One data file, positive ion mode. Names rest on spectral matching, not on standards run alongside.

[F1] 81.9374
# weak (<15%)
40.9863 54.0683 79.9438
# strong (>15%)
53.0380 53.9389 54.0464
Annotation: Unassigned.

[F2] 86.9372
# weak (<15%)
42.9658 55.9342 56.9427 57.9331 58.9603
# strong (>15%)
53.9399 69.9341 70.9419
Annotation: Unknown.

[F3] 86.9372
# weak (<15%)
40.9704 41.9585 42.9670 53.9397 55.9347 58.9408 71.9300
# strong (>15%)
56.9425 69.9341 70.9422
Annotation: Unknown.

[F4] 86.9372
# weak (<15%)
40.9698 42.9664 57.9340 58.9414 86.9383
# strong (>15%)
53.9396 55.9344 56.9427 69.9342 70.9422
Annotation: Unassigned.

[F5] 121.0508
# weak (<15%)
43.0291 52.0187 [C3H2N+ (loss of C2H3N3)] 56.9352 60.9866 64.9273 67.0294 [C3H3N2+ (loss of C2H2N2)] 79.9425 104.0236
# strong (>15%)
94.0401 [C4H4N3+ (loss of HCN)] 121.0506 [C5H5N4+ (precursor)]
Annotation: [M+H]+ of Purine (C5H4N4); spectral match. c12ncncc1nc[nH]2. (Organoheterocyclic compounds > Imidazopyrimidines). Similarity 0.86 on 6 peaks.

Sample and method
Source: Homo sapiens
Mass spectrometer: 6545 Q-TOF LC/MS
Sample: dose: 05 uL injection
Project: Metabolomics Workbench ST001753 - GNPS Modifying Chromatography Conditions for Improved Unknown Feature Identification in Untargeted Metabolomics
